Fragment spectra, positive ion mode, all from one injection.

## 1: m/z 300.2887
62.060; 999 <C2H8NO+> / 95.085; 333 <C7H11+> / 109.100; 100 <C8H13+> / 114.972; 107 / 123.116; 106 <C9H15+> / 176.107; 230 / 263.324; 107 / 272.292; 119 / 273.099; 98 / 274.050; 100 / 277.006; 117 / 282.278; 501 <C18H36NO+ (loss of H2O)> / 283.262; 651 <C18H35O2+ (loss of NH3)> / 285.068; 104 / 292.018; 111 / 300.289; 292 <C18H38NO2+ precursor>
Interpretation: N-acylethanolamine; NAE 16:0; C18H37NO2; [M+H]+. RT 10.2 min.

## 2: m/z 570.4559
87.043; 39 / 89.059; 782 <C4H9O2+> / 107.070; 65 <C4H11O3+> / 133.085; 999 <C6H13O3+> / 177.112; 249 <C8H17O4+> / 239.149; 34 / 283.175; 39 / 327.201; 33 / 371.227; 102 <C16H35O9+> / 570.452; 47 <C29H64NO9+ precursor>
Interpretation: Likely formula C29H60O9 ([M+NH4]+, ion C29H64NO9+). Class: Organooxygen compounds. RT 10.4 min.
Structure candidates for C29H60O9 [M+NH4]+, most likely first: CCCCCCCCCCCC(C)OCCOCCOCCOCCOCCOCCOCCOCCO (26%) | CCCCCCCCCCCCCOCCOCCOCCOCCOCCOCCOCCOCCO (14%) | CCCCCCCCCCC(CC)OCCOCCOCCOCCOCCOCCOCCOCCO (in silico) (4%) | CCCCCCC(CCCCCC)OCCOCCOCCOCCOCCOCCOCCOCCO (in silico) (3%) | none of these (53%)

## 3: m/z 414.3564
69.069; 59 <C5H9+> / 71.085; 42 <C5H11+> / 83.085; 139 <C6H11+> / 85.101; 37 / 97.101; 199 <C7H13+> / 102.054; 119 <C4H8NO2+> / 104.070; 999 <C4H10NO2+> / 105.073; 35 / 111.116; 138 <C8H15+> / 125.132; 59 <C9H17+> / 275.272; 64 / 293.283; 117 <C20H37O+> / 396.346; 52 <C24H46NO3+ (loss of H2O)>
Interpretation: Ion formula C24H48NO4+; adduct and structure open. Class: Carboxylic acids and derivatives. RT 10.6 min.

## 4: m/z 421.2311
146.981; 371 <C2H5NaO4P+> / 203.044; 112 <C6H13NaO4P+> / 221.054; 173 <C6H15NaO5P+> / 321.143; 766 <C12H27NaO6P+> / 322.146; 71 / 421.231; 999 <C18H39NaO7P+ precursor>
Interpretation: Likely formula C18H39O7P ([M+Na]+, ion C18H39NaO7P+). Class: Organic phosphoric acids and derivatives. RT 9.6 min.
Structure candidates for C18H39O7P [M+Na]+, most likely first: Tri(butoxyethyl)phosphate, CCCCOCCOP(=O)(OCCOCCCC)OCCOCCCC (17%) | none of these (83%)

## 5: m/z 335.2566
71.085; 89 <C5H11+> / 85.101; 101 <C6H13+> / 89.059; 121 / 95.085; 182 <C7H11+> / 99.080; 142 <C6H11O+> / 107.085; 115 <C8H11+> / 109.101; 139 <C8H13+> / 111.080; 657 <C7H11O+> / 119.085; 94 <C9H11+> / 121.101; 159 <C9H13+> / 123.080; 94 <C8H11O+> / 123.116; 168 <C9H15+> / 133.086; 100 / 133.100; 113 <C10H13+> / 135.080; 205 <C9H11O+> / 135.116; 88 <C10H15+> / 137.096; 147 <C9H13O+> / 147.116; 149 <C11H15+> / 149.132; 85 <C11H17+> / 151.111; 216 <C10H15O+> / 159.116; 72 <C12H15+> / 161.132; 137 <C12H17+> / 169.122; 114 <C10H17O2+> / 177.126; 74 <C12H17O+> / 187.147; 81 <C14H19+> / 195.122; 84 / 201.163; 95 <C15H21+> / 205.158; 80 <C14H21O+> / 219.135; 93 / 241.194; 114 <C18H25+ (loss of C3H10O3)> / 259.205; 97 <C18H27O+ (loss of C3H8O2)> / 275.199; 377 <C18H27O2+ (loss of C3H8O)> / 299.236; 135 <C21H31O+ (loss of 2 H2O)> / 317.210; 87 / 317.246; 490 <C21H33O2+ (loss of H2O)> / 335.256; 999 <C21H35O3+ precursor>
Interpretation: Likely formula C21H34O3 ([M+H]+, ion C21H35O3+). RT 9.1 min.

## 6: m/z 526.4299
59.047; 125 / 59.050; 370 <C3H7O+> / 71.086; 38 / 83.086; 56 <C6H11+> / 85.101; 30 / 89.059; 834 / 101.095; 268 <C6H13O+> / 107.070; 60 <C4H11O3+> / 117.090; 369 <C6H13O2+> / 133.085; 999 / 135.102; 33 / 151.096; 43 <C6H15O4+> / 159.138; 99 <C9H19O2+> / 175.133; 32 / 177.112; 289 / 239.149; 46 / 283.175; 51 / 327.201; 156 <C14H31O8+> / 355.284; 44 / 514.588; 31
Interpretation: Likely formula C27H56O8 ([M+NH4]+, ion C27H60NO8+). Class: Organooxygen compounds. RT 10.4 min.

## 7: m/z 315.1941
187.111; 999 <C13H15O+> / 188.114; 101 / 199.111; 51 <C14H15O+> / 227.143; 56 <C16H19O+ (loss of C4H8O2)> / 269.189; 128 <C19H25O+ (loss of CH2O2)> / 315.194; 901 <C20H27O3+ precursor>
Interpretation: C20H26O3, seen as [M+H]+. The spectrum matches 1,4a-dimethyl-9-oxo-7-propan-2-yl-3,4,10,10a-tetrahydro-2H-phenanthrene-1-carboxylic acid, C1CC(C)(C(=O)O)C2CC(=O)c3cc(C(C)C)ccc3C2(C)C1 (MSI level 2). Belongs to Lipids and lipid-like molecules / Prenol lipids. RT 9.1 min.

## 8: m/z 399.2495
55.054; 48 / 57.070; 137 <C4H9+> / 83.085; 182 <C6H11+> / 98.984; 96 <H4O4P+> / 101.096; 291 <C6H13O+> / 124.999; 62 <C2H6O4P+> / 143.010; 238 <C2H8O5P+> / 199.072; 999 <C6H16O5P+> / 200.076; 92 / 243.099; 34 <C8H20O6P+> / 299.161; 151 <C12H28O6P+>
Interpretation: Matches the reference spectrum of Tri(butoxyethyl)phosphate. Formula C18H39O7P, ion [M+H]+, structure CCCCOCCOP(=O)(OCCOCCCC)OCCOCCCC. (Organic acids and derivatives > Organic phosphoric acids and derivatives). RT 9.6 min.

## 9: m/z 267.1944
81.069; 39 <C6H9+> / 95.085; 45 <C7H11+> / 97.064; 19 / 107.085; 23 <C8H11+> / 109.064; 26 <C7H9O+> / 109.101; 44 <C8H13+> / 119.085; 25 <C9H11+> / 121.101; 24 <C9H13+> / 123.080; 29 <C8H11O+> / 123.116; 33 <C9H15+> / 133.101; 19 / 135.116; 28 <C10H15+> / 137.095; 20 / 139.074; 21 / 141.127; 38 <C9H17O+> / 147.116; 21 / 151.075; 20 / 189.164; 26 <C14H21+ (loss of C2H6O3)> / 197.095; 22 / 197.132; 24 <C15H17+ (loss of CH10O3)> / 203.178; 23 <C15H23+ (loss of CH2O2 + H2O)> / 207.137; 26 <C13H19O2+ (loss of C3H8O)> / 207.174; 47 <C14H23O+ (loss of C2H4O2)> / 221.152; 22 <C14H21O2+ (loss of C2H6O)> / 221.189; 102 <C15H25O+ (loss of CH2O2)> / 224.119; 23 / 225.127; 350 / 225.184; 537 <C14H25O2+ (loss of C2H2O)> / 231.139; 21 / 231.173; 41 <C16H23O+ (loss of 2 H2O)> / 239.142; 25 / 239.199; 102 <C15H27O2+ (loss of CO)> / 249.147; 48 / 249.184; 363 <C16H25O2+ (loss of H2O)> / 249.222; 18 / 267.195; 999 <C16H27O3+ precursor>
Interpretation: Ion formula C16H27O3+; adduct and structure open. RT 8.8 min.

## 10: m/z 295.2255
69.070; 22 <C5H9+> / 81.069; 47 <C6H9+> / 83.049; 162 <C5H7O+> / 83.085; 34 <C6H11+> / 93.069; 39 <C7H9+> / 95.085; 66 <C7H11+> / 107.085; 34 <C8H11+> / 109.101; 85 <C8H13+> / 111.080; 50 <C7H11O+> / 119.085; 34 <C9H11+> / 121.100; 65 <C9H13+> / 123.116; 38 <C9H15+> / 127.111; 52 <C8H15O+> / 133.100; 60 <C10H13+> / 135.080; 24 <C9H11O+> / 135.116; 44 <C10H15+> / 137.095; 31 <C9H13O+> / 137.132; 25 <C10H17+> / 139.075; 25 <C8H11O2+> / 147.116; 50 <C11H15+> / 149.132; 127 <C11H17+> / 151.111; 52 <C10H15O+> / 153.090; 25 <C9H13O2+> / 156.138; 24 / 161.132; 71 <C12H17+> / 165.127; 39 <C11H17O+> / 175.111; 22 / 175.148; 31 <C13H19+> / 179.142; 209 <C12H19O+> / 231.210; 53 <C17H27+ (loss of CH2O2 + H2O)> / 239.163; 217 <C14H23O3+ (loss of C4H8)> / 249.221; 62 <C17H29O+ (loss of CH2O2)> / 259.205; 56 <C18H27O+ (loss of 2 H2O)> / 267.231; 25 <C17H31O2+ (loss of CO)> / 277.215; 389 <C18H29O2+ (loss of H2O)> / 295.226; 999 <C18H31O3+ precursor>
Interpretation: Likely formula C18H30O3 ([M+H]+, ion C18H31O3+). RT 9.1 min.

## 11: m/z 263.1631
95.086; 12 / 109.102; 9 / 121.100; 9 / 133.101; 11 <C10H13+> / 135.116; 12 <C10H15+> / 147.080; 32 <C10H11O+> / 147.117; 10 / 161.096; 8 / 161.132; 8 / 175.111; 9 / 189.126; 18 <C13H17O+ (loss of C3H6O2)> / 203.106; 8 / 203.142; 30 <C14H19O+ (loss of C2H4O2)> / 203.178; 11 / 205.122; 52 <C13H17O2+ (loss of C3H6O)> / 217.158; 106 <C15H21O+ (loss of CH2O2)> / 217.193; 9 / 221.079; 11 / 221.152; 8 / 231.139; 8 / 245.121; 9 / 245.153; 265 <C16H21O2+ (loss of H2O)> / 245.186; 25 / 263.163; 999 <C16H23O3+ precursor>
Interpretation: Likely formula C16H22O3 ([M+H]+, ion C16H23O3+). RT 9.0 min.

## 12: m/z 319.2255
95.085; 75 <C7H11+> / 107.085; 37 / 109.101; 127 <C8H13+> / 121.101; 52 <C9H13+> / 123.116; 84 <C9H15+> / 133.100; 44 <C10H13+> / 135.116; 61 <C10H15+> / 147.116; 71 <C11H15+> / 149.096; 52 <C10H13O+> / 149.132; 46 <C11H17+> / 151.111; 148 <C10H15O+> / 153.090; 34 / 161.132; 38 / 163.111; 74 <C11H15O+> / 173.132; 44 <C13H17+> / 187.149; 31 / 191.143; 36 / 193.121; 46 <C12H17O2+> / 199.147; 45 <C15H19+> / 217.122; 44 <C14H17O2+> / 217.158; 54 <C15H21O+> / 245.153; 33 / 245.225; 65 <C18H29+ (loss of C2H2O3)> / 255.210; 377 <C19H27+ (loss of CH2O2 + H2O)> / 259.205; 39 <C18H27O+ (loss of C2H4O2)> / 263.163; 175 <C16H23O3+ (loss of C4H8)> / 273.220; 973 <C19H29O+ (loss of CH2O2)> / 301.181; 31 / 301.215; 351 <C20H29O2+ (loss of H2O)> / 319.226; 999 <C20H31O3+ precursor>
Interpretation: Likely formula C20H30O3 ([M+H]+, ion C20H31O3+). Class: Prenol lipids. RT 9.6 min.
Structure candidates, most likely first: Isosteviol, CC12CCC3C(CCC4C(C)(C(=O)O)CCCC34C)(CC1=O)C2 as [M+H]+ (12%) | Steviol, C=C1CC23CCC4C(C)(C(=O)O)CCCC4(C)C2CCC1(O)C3 as [M+H]+ (9%) | C=C1CCC2C(C)(C(=O)O)CCCC2(C)C1CCC(=CCO)CO as [M+H-H2O]+ (7%) | CC(C)C1=CC2(O)CCC3C(C)(C)CCCC34C(=O)OC24CC1 as [M+H]+ (5%) | none of these (67%)

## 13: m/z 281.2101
81.069; 119 <C6H9+> / 83.085; 88 <C6H11+> / 95.085; 259 <C7H11+> / 97.100; 64 <C7H13+> / 107.085; 123 <C8H11+> / 109.101; 220 <C8H13+> / 119.085; 84 <C9H11+> / 121.100; 108 <C9H13+> / 123.080; 76 <C8H11O+> / 123.116; 157 <C9H15+> / 133.100; 67 <C10H13+> / 135.117; 107 <C10H15+> / 137.095; 73 <C9H13O+> / 137.132; 81 <C10H17+> / 139.111; 64 <C9H15O+> / 141.090; 62 <C8H13O2+> / 147.116; 86 <C11H15+> / 149.131; 100 <C11H17+> / 151.111; 70 <C10H15O+> / 153.090; 69 <C9H13O2+> / 161.132; 112 <C12H17+> / 163.147; 74 <C12H19+> / 175.147; 68 <C13H19+> / 195.137; 342 <C12H19O2+ (loss of C5H10O)> / 203.178; 77 <C15H23+ (loss of C2H6O3)> / 207.137; 79 <C13H19O2+ (loss of C4H10O)> / 221.152; 72 / 245.189; 72 <C17H25O+ (loss of 2 H2O)> / 245.225; 113 / 249.185; 120 / 253.157; 89 / 263.142; 64 / 263.163; 71 / 263.200; 414 <C17H27O2+ (loss of H2O)> / 263.238; 115 / 281.210; 999 <C17H29O3+ precursor>
Interpretation: Ion formula C17H29O3+; adduct and structure open. RT 9.6 min.

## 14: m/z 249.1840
85.064; 20 <C5H9O+> / 95.085; 34 <C7H11+> / 107.085; 29 <C8H11+> / 109.101; 30 <C8H13+> / 119.085; 22 <C9H11+> / 121.101; 38 <C9H13+> / 133.101; 50 <C10H13+> / 135.116; 31 <C10H15+> / 137.096; 24 <C9H13O+> / 147.116; 45 <C11H15+> / 149.095; 21 <C10H13O+> / 149.132; 20 <C11H17+> / 151.111; 22 <C10H15O+ (loss of C6H10O)> / 161.095; 22 <C11H13O+ (loss of C5H12O)> / 161.132; 44 <C12H17+ (loss of C4H8O2)> / 163.148; 46 <C12H19+ (loss of C4H6O2)> / 165.090; 26 <C10H13O2+ (loss of C6H12)> / 165.127; 28 <C11H17O+ (loss of C5H8O)> / 171.116; 30 <C13H15+ (loss of C3H10O2)> / 173.132; 30 <C13H17+ (loss of C3H8O2)> / 175.111; 30 <C12H15O+ (loss of C4H10O)> / 175.147; 29 <C13H19+ (loss of C3H6O2)> / 177.163; 26 <C13H21+ (loss of C3H4O2)> / 189.127; 47 <C13H17O+ (loss of C3H8O)> / 189.163; 76 <C14H21+ (loss of C2H4O2)> / 193.121; 21 <C12H17O2+ (loss of C4H8)> / 203.143; 33 <C14H19O+ (loss of C2H6O)> / 203.178; 90 <C15H23+ (loss of CH2O2)> / 207.136; 24 / 207.174; 52 <C14H23O+ (loss of C2H2O)> / 213.163; 130 <C16H21+ (loss of 2 H2O)> / 221.132; 28 / 221.189; 168 <C15H25O+ (loss of CO)> / 231.138; 71 / 231.173; 161 <C16H23O+ (loss of H2O)> / 249.183; 999 <C16H25O2+ precursor>
Interpretation: Ion formula C16H25O2+; adduct and structure open. RT 8.8 min.

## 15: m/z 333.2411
81.069; 82 <C6H9+> / 93.070; 48 <C7H9+> / 95.085; 118 <C7H11+> / 107.085; 77 <C8H11+> / 109.101; 140 <C8H13+> / 119.085; 46 <C9H11+> / 121.101; 109 <C9H13+> / 123.080; 80 <C8H11O+> / 123.117; 124 <C9H15+> / 127.075; 93 <C7H11O2+> / 133.101; 63 <C10H13+> / 135.116; 85 <C10H15+> / 137.095; 52 <C9H13O+> / 137.132; 45 <C10H17+> / 139.075; 51 <C8H11O2+> / 145.101; 42 <C11H13+> / 147.116; 60 <C11H15+> / 149.132; 93 <C11H17+> / 155.070; 46 <C8H11O3+> / 161.132; 51 <C12H17+> / 163.111; 50 <C11H15O+> / 163.148; 50 <C12H19+> / 165.090; 41 <C10H13O2+> / 177.163; 46 <C13H21+> / 201.163; 94 <C15H21+> / 205.122; 40 <C13H17O2+> / 219.174; 56 <C15H23O+> / 235.167; 68 <C15H23O2+ (loss of C6H10O)> / 241.195; 50 <C18H25+ (loss of C3H8O3)> / 273.220; 68 <C19H29O+ (loss of C2H4O2)> / 287.200; 46 <C19H27O2+ (loss of C2H6O)> / 291.230; 86 <C19H31O2+ (loss of C2H2O)> / 301.216; 205 <C20H29O2+ (loss of CH4O)> / 315.230; 162 <C21H31O2+ (loss of H2O)> / 315.266; 62 / 333.240; 999 <C21H33O3+ precursor>
Interpretation: Ion formula C21H33O3+; adduct and structure open. RT 10.0 min.

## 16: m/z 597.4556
51.037; 110 / 57.070; 104 <C4H9+> / 59.050; 999 <C3H7O+> / 89.059; 200 <C4H9O2+> / 98.009; 102 / 114.037; 120 / 115.111; 200 <C7H15O+> / 117.090; 427 <C6H13O2+> / 125.096; 109 <C8H13O+> / 127.075; 119 <C7H11O2+> / 133.085; 210 <C6H13O3+> / 147.866; 106 / 151.056; 119 / 173.153; 319 <C10H21O2+> / 181.083; 106 / 186.042; 111 / 205.106; 132 <C9H17O5+> / 255.171; 128 / 295.886; 127 / 351.212; 235 / 464.143; 185 / 572.058; 114 / 588.064; 109
Interpretation: Ion formula C31H65O10+; adduct and structure open. Class: Organooxygen compounds. RT 10.1 min.
Structure candidates for C31H64O10 [M+H]+, most likely first: CCCCOC(C)COC(C)COC(C)COC(C)COC(C)COC(C)COC(C)COC(C)COC(C)CO (16%) | CCCCOCC(C)OCC(C)OCC(C)OCC(C)OCC(C)OCC(C)OCC(C)OCC(C)OCC(C)O (14%) | COCCOCC(C)OCC(C)OCC(C)OCC(C)OCC(C)OCC(C)OCC(C)OCC(C)OCC(C)C (6%) | none of these (64%)

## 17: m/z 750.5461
86.096; 225 <C5H12N+> / 157.134; 46 <C8H17N2O+> / 185.128; 236 <C9H17N2O2+> / 199.180; 299 <C11H23N2O+> / 225.195; 47 <C13H25N2O+> / 227.175; 916 <C12H23N2O2+> / 253.190; 215 <C14H25N2O2+> / 267.244; 120 / 295.237; 335 <C17H31N2O2+> / 298.212; 999 <C15H28N3O3+> / 340.259; 764 <C18H34N3O3+> / 366.274; 440 <C20H36N3O3+> / 383.300; 300 <C20H39N4O3+> / 408.321; 254 <C23H42N3O3+> / 411.295; 705 <C21H39N4O4+> / 425.348; 73 / 439.289; 59 <C22H39N4O5+> / 451.361; 51 / 453.343; 154 / 479.357; 474 <C26H47N4O4+> / 496.384; 223 <C26H50N5O4+> / 506.371; 37 / 521.406; 102 <C31H55NO5+•> / 524.379; 359 <C27H50N5O5+> / 592.438; 98 <C27H58N7O7+> / 609.463; 65 / 637.461; 55 <C33H61N6O6+>
Interpretation: Likely formula C39H71N7O7 ([M+H]+, ion C39H72N7O7+). Class: Carboxylic acids and derivatives. RT 9.4 min.
Structure candidates for C39H71N7O7 [M+H]+, most likely first: CC(C)CC1NC(=O)C(C)NC(=O)C(CC(C)C)NC(=O)C(CC(C)C)NC(=O)C(CC(C)C)NC(=O)C(CC(C)C)NC(=O)C(CC(C)C)NC1=O (in silico) (13%) | none of these (87%)

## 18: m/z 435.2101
115.075; 118 <C6H11O2+> / 146.981; 160 <C2H5NaO4P+> / 203.044; 69 <C6H13NaO4P+> / 221.054; 97 <C6H15NaO5P+> / 321.142; 999 <C12H27NaO6P+> / 389.106; 34 / 407.117; 101
Interpretation: Likely formula C18H37O8P ([M+Na]+, ion C18H37NaO8P+). Class: Organic phosphoric acids and derivatives. RT 9.2 min.
Structure candidates for C18H37O8P [M+Na]+, most likely first: bis(2-butoxyethyl) 2-(4-oxobutoxy)ethyl phosphate, CCCCOCCOP(=O)(OCCOCCCC)OCCOCCCC=O (11%) | CCCCOCCOP(=O)(OCCOCCCC)OCCOC(=O)CCC (in silico) (8%) | CCCCOCCOP(=O)(OCCOCCCC)OCCOC(=O)C(C)C (in silico) (3%) | none of these (78%)

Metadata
Source given for the study: environmental samples
Instrument: LTQ Orbitrap Elite
Material: sea spray aerosol on filter
Data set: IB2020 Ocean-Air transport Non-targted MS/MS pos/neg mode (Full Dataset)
